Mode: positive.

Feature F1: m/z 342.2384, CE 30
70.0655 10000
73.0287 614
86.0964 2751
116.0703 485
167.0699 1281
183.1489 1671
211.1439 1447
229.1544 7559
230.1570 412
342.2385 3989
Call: Putatively diprotin A (C17H31N3O4, [M+H]+): C1CCC(C(=O)NC(C(=O)O)C(C)CC)N1C(=O)C(N)C(C)CC A positional isomer or stereoisomer could give the same spectrum. (Carboxylic acids and derivatives). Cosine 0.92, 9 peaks. RT 6.8 min.
Peak formulas, by exact mass: 70.0655 C4H8N+; 86.0964 C5H12N+; 116.0703 C5H10NO2+; 183.1489 C10H19N2O+; 211.1439 C11H19N2O2+; 229.1544 C11H21N2O3+; 342.2385 C17H32N3O4+ precursor

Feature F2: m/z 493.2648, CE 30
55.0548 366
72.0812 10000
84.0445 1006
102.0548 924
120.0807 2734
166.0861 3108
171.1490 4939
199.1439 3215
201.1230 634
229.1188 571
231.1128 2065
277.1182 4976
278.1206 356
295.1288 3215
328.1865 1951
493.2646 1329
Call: C24H37N4O7+; most likely C24H36N4O7 as [M+H]+. No structure assigned. (p = 1.00). RT 6.9 min.
Chance of each structure for C24H36N4O7 [M+H]+: CC(C)C(N)C(=O)NC(C(=O)NC(CCC(=O)O)C(=O)NC(Cc1ccccc1)C(=O)O)C(C)C (in silico), p=22%; none of these, p=78%
Peak formulas, by exact mass: 72.0812 C4H10N+; 84.0445 C4H6NO+; 102.0548 C4H8NO2+; 120.0807 C8H10N+; 166.0861 C9H12NO2+; 171.1490 C9H19N2O+; 199.1439 C10H19N2O2+; 201.1230 C9H17N2O3+; 229.1188 C10H17N2O4+; 231.1128 C13H15N2O2+; 277.1182 C14H17N2O4+; 295.1288 C14H19N2O5+; 328.1865 C15H26N3O5+; 493.2646 C24H37N4O7+ precursor

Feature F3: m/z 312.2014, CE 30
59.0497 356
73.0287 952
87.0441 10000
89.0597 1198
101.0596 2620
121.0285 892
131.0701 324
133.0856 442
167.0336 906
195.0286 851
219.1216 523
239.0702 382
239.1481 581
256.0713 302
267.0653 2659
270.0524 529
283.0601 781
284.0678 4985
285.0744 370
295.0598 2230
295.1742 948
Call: C13H30NO7+; most likely C13H26O7 as [M+NH4]+. No structure assigned. (p = 0.96). RT 6.9 min.
Chance of each structure for C13H26O7 [M+NH4]+: OCCOCCOCCOCCOCCOCC1CO1, p=12%; O=CCCOCCOCCOCCOCCOCCO (in silico), p=12%; CCOC(=O)CCOCCOCCOCCOCCO, p=9%; none of these, p=67%
Peak formulas, by exact mass: 73.0287 C3H5O2+; 87.0441 C4H7O2+; 89.0597 C4H9O2+; 101.0596 C5H9O2+; 121.0285 C7H5O2+; 219.1216 C10H19O5+ (C3H11NO2 lost); 239.1481 C10H23O6+ (C3H7NO lost); 295.1742 C13H27O7+ (NH3 lost)

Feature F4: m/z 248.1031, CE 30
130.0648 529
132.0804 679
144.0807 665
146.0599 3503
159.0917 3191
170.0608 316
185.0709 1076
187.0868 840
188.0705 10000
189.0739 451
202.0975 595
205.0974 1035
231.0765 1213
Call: Level 2: C12H13N3O3 | [M+H]+ | NC(=O)NC(Cc1c[nH]c2ccccc12)C(=O)O. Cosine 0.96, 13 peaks. RT 6.8 min.
Peak formulas, by exact mass: 130.0648 C9H8N+ indolylmethyl (quinolinium); 132.0804 C9H10N+ (*Cc1c[nH]c2ccccc12); 144.0807 C10H10N+; 146.0599 C9H8NO+; 159.0917 C10H11N2+ tryptophan immonium; 185.0709 C11H9N2O+ (CH5NO2 lost); 187.0868 C11H11N2O+ (CH3NO2 lost); 188.0705 C11H10NO2+ (*C(Cc1c[nH]c2ccccc12)C(=O)O); 202.0975 C11H12N3O+ (CH2O2 lost); 205.0974 C11H13N2O2+ (HNCO lost); 231.0765 C12H11N2O3+ (NH3 lost)

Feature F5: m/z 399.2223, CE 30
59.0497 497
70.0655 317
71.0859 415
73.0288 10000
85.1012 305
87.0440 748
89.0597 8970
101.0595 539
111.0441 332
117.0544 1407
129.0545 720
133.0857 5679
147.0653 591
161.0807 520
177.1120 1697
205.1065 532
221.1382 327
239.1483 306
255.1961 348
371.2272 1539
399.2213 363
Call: C17H35O10+; most likely C17H34O10 as [M+H]+. No structure assigned. (p = 0.91). RT 6.9 min.
Chance of each structure for C17H34O10 [M+H]+: O=COCCOCCOCCOCCOCCOCCOCCOCCO (in silico), p=17%; O=C(O)CCOCCOCCOCCOCCOCCOCCOCCO, p=15%; none of these, p=68%
Peak formulas, by exact mass: 59.0497 C3H7O+; 71.0859 C5H11+; 73.0288 C3H5O2+; 87.0440 C4H7O2+; 89.0597 C4H9O2+; 101.0595 C5H9O2+; 117.0544 C5H9O3+; 129.0545 C6H9O3+; 147.0653 C6H11O4+; 161.0807 C7H13O4+; 177.1120 C8H17O4+; 205.1065 C9H17O5+; 371.2272 C16H35O9+ (CO lost); 399.2213 C17H35O10+ precursor

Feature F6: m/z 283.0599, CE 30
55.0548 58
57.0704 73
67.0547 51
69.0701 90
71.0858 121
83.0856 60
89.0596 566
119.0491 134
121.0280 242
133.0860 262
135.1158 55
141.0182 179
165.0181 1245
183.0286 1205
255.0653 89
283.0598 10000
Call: Ion formula probably C16H11O5+. (p = 0.68). RT 7.0 min.
Peak formulas, by exact mass: 119.0491 C8H7O+; 121.0280 C7H5O2+; 141.0182 C6H5O4+; 165.0181 C8H5O4+; 183.0286 C8H7O5+; 255.0653 C15H11O4+ (CO lost); 283.0598 C16H11O5+ precursor

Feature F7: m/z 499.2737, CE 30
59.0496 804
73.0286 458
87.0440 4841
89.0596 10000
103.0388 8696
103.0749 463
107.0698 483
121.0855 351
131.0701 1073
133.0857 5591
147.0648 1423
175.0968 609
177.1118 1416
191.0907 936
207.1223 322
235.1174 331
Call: Composition C22H43O12+; not identified further. (p = 0.98). RT 6.8 min.
Peak formulas, by exact mass: 59.0496 C3H7O+; 73.0286 C3H5O2+; 87.0440 C4H7O2+; 89.0596 C4H9O2+; 103.0388 C4H7O3+; 103.0749 C5H11O2+; 107.0698 C4H11O3+; 131.0701 C6H11O3+; 147.0648 C6H11O4+; 175.0968 C8H15O4+; 177.1118 C8H17O4+; 191.0907 C8H15O5+

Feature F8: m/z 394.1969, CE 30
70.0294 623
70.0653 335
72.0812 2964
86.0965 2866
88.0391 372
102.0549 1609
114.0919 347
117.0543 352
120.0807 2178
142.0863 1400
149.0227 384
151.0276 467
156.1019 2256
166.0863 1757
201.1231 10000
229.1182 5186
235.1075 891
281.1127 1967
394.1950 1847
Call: C19H28N3O6+; most likely C19H27N3O6 as [M+H]+. No structure assigned. Likely class: Polypeptides. (p = 0.94). RT 6.9 min.
Chance of each structure for C19H27N3O6 [M+H]+: Asp-Ile-Phe, CCC(C)C(NC(=O)C(N)CC(=O)O)C(=O)NC(Cc1ccccc1)C(=O)O, p=52%; Asp-Leu-Phe, CC(C)CC(NC(=O)C(N)CC(=O)O)C(=O)NC(Cc1ccccc1)C(=O)O, p=7%; none of these, p=41%
Peak formulas, by exact mass: 70.0294 C3H4NO+; 72.0812 C4H10N+; 86.0965 C5H12N+; 102.0549 C4H8NO2+; 120.0807 C8H10N+; 142.0863 C7H12NO2+; 156.1019 C8H14NO2+; 166.0863 C9H12NO2+; 201.1231 C9H17N2O3+; 229.1182 C10H17N2O4+; 235.1075 C12H15N2O3+; 281.1127 C13H17N2O5+; 394.1950 C19H28N3O6+ precursor

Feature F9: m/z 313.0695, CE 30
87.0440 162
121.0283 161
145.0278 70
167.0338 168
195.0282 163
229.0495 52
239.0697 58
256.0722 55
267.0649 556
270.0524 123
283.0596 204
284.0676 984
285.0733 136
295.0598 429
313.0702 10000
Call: Composition C17H13O6+; not identified further. Likely class: Flavonoids. (p = 0.99). RT 6.9 min.
Peak formulas, by exact mass: 121.0283 C7H5O2+; 145.0278 C9H5O2+; 167.0338 C8H7O4+; 195.0282 C9H7O5+; 229.0495 C13H9O4+ (C4H4O2 lost); 239.0697 C15H11O3+ (C2H2O3 lost); 267.0649 C16H11O4+ (CH2O2 lost); 270.0524 C15H10O5+•; 283.0596 C16H11O5+ (CH2O lost); 284.0676 C16H12O5+•; 295.0598 C17H11O5+ (H2O lost); 313.0702 C17H13O6+ precursor

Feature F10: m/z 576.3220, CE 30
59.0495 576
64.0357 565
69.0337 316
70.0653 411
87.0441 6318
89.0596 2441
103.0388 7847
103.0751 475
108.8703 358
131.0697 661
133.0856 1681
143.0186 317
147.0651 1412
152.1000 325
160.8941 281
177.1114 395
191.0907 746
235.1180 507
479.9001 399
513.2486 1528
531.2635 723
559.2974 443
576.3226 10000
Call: C24H50NO14+; most likely C24H46O14 as [M+NH4]+. No structure assigned. Likely class: Carboxylic acids and derivatives. (p = 0.93). RT 6.8 min.
Chance of each structure for C24H46O14 [M+NH4]+: CC(=O)OCCOCCOCCOCCOCCOCCOCCOCCOCCOCCOCC(=O)O, p=52%; O=CCOCCOCCOCCOCCOCCOCCOCCOCCOCCOCCOCC(=O)O, p=6%; none of these, p=42%
Peak formulas, by exact mass: 59.0495 C3H7O+; 69.0337 C4H5O+; 87.0441 C4H7O2+; 89.0596 C4H9O2+; 103.0388 C4H7O3+; 103.0751 C5H11O2+; 131.0697 C6H11O3+; 143.0186 C2H7O7+; 147.0651 C6H11O4+; 177.1114 C8H17O4+; 191.0907 C8H15O5+; 235.1180 C10H19O6+; 531.2635 C22H43O14+ (C2H7N lost); 559.2974 C24H47O14+ (NH3 lost); 576.3226 C24H50NO14+ precursor

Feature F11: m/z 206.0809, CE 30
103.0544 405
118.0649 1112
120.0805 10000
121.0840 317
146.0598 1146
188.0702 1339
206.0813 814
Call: Composition C11H12NO3+; not identified further. (p = 1.00). RT 6.8 min.
Chance of each structure for C11H11NO3 [M+H]+: 3-(2,3-dihydroindol-1-yl)-3-oxopropanoic acid, O=C(O)CC(=O)N1CCc2ccccc21, p=12%; O=C(O)CC(=O)NC=Cc1ccccc1 (in silico), p=3%; none of these, p=85%
Peak formulas, by exact mass: 103.0544 C8H7+; 118.0649 C8H8N+ (C3H4O3 lost); 120.0805 C8H10N+ (C3H2O3 lost); 146.0598 C9H8NO+ (C2H4O2 lost); 188.0702 C11H10NO2+ (H2O lost); 206.0813 C11H12NO3+ precursor

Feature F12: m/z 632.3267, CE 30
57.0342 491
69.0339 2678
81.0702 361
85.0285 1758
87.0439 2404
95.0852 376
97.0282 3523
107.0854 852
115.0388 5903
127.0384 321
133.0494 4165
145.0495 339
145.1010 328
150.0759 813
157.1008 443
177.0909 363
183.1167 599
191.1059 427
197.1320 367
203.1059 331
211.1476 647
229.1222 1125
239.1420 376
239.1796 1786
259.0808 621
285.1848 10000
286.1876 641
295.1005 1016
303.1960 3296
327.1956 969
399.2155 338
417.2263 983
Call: C30H50NO13+; most likely C30H46O13 as [M+NH4]+. No structure assigned. (p = 0.97). RT 6.9 min.
Peak formulas, by exact mass: 57.0342 C3H5O+; 69.0339 C4H5O+; 85.0285 C4H5O2+; 87.0439 C4H7O2+; 97.0282 C5H5O2+; 107.0854 C8H11+; 115.0388 C5H7O3+; 133.0494 C5H9O4+; 150.0759 C5H12NO4+; 157.1008 C12H13+; 183.1167 C14H15+; 191.1059 C12H15O2+; 211.1476 C16H19+; 229.1222 C15H17O2+; 239.1796 C18H23+; 259.0808 C11H15O7+; 285.1848 C19H25O2+; 303.1960 C19H27O3+; 327.1956 C21H27O3+

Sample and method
Mass spectrometer: Thermo Scientific Q Exactive Plus
